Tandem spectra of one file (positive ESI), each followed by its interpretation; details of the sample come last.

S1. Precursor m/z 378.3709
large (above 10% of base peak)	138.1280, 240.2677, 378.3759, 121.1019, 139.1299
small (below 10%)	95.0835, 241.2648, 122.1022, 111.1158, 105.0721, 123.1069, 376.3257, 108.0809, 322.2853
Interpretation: Ion formula C25H48NO+; adduct and structure open. RT 554 s.
Peaks:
  378.3759 C25H48NO+ precursor
  240.2677 C16H34N+
  138.1280 C9H16N+
  121.1019 C9H13+
  111.1158 C8H15+

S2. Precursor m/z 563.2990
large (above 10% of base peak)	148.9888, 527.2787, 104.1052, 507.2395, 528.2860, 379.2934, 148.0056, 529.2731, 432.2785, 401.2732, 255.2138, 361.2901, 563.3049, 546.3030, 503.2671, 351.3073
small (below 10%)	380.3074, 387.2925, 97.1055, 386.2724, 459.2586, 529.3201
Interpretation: Ion formula C29H48NaO7S+; adduct and structure open. This ion alone may not settle the call. RT 352 s.
Peaks:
  563.3049 C29H48NaO7S+ precursor
  507.2395 C25H40NaO7S+ (C4H8 lost)
  379.2934 C25H40NaO+
  255.2138 C16H31S+

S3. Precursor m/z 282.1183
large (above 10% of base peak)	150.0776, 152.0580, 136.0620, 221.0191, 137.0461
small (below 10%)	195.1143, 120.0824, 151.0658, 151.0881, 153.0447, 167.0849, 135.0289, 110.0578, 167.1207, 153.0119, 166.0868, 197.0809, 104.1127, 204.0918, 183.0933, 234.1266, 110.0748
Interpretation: Ion formula C11H16N5O4+; adduct and structure open. Likely class: Purine nucleosides. RT 32 s.
Peaks:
  195.1143 C10H15N2O2+ (CHN3O2 lost)
  151.0881 C8H11N2O+
  150.0776 C6H8N5+
  137.0461 C5H5N4O+
  136.0620 C5H6N5+
  135.0289 C5H3N4O+
  120.0824 C8H10N+

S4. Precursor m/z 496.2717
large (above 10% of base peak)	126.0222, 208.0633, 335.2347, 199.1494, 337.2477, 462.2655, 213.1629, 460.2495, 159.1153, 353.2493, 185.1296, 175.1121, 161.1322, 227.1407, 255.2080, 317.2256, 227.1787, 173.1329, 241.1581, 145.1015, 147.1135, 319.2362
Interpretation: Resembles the [M+H-2H2O]+ spectrum of (((3a,7a,14a)-3,7,14-trihydroxy-24-oxocholan-24-yl)amino)ethanesulfonic acid (CC(CCC(=O)NCCS(=O)(=O)O)C1CCC2(O)C3C(O)CC4CC(O)CCC4(C)C3CCC12C, m/z 480.2778); the precursor differs by +O. Ion formula C26H42NO6S+. The formula is firmer than the structure. RT 241 s.
Peaks:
  335.2347 C24H31O+
  241.1581 C17H21O+
  227.1787 C17H23+
  227.1407 C16H19O+
  213.1629 C16H21+
  208.0633 C7H14NO4S+
  199.1494 C15H19+
  175.1121 C12H15O+
  173.1329 C13H17+
  161.1322 C12H17+
  159.1153 C12H15+
  145.1015 C11H13+
  126.0222 C2H8NO3S+

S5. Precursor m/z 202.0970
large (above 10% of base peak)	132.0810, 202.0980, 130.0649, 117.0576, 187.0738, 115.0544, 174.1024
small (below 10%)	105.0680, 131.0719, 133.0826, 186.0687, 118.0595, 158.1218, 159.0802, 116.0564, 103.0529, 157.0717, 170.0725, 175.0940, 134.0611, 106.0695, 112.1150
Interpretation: Ion formula C11H12N3O+; adduct and structure open. RT 169 s.
Peaks:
  202.0980 C11H12N3O+ precursor
  174.1024 C10H12N3+ (CO lost)
  170.0725 C10H8N3+ (CH4O lost)
  134.0611 C8H8NO+ (C3H4N2 lost)
  132.0810 C9H10N+ (C2H2N2O lost)
  130.0649 C9H8N+ (C2H4N2O lost)
  115.0544 C9H7+ (C2H5N3O lost)
  103.0529 C8H7+ (C3H5N3O lost)

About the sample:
Source given for the study: animalia
Mass spectrometer: maXis
Preparation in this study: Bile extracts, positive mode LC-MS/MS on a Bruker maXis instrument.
Material: bile
Method: positive mode LC-MS/MS, maXis
Title: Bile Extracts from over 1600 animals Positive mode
Tags: Bile Acids, Animals, Bile Salts
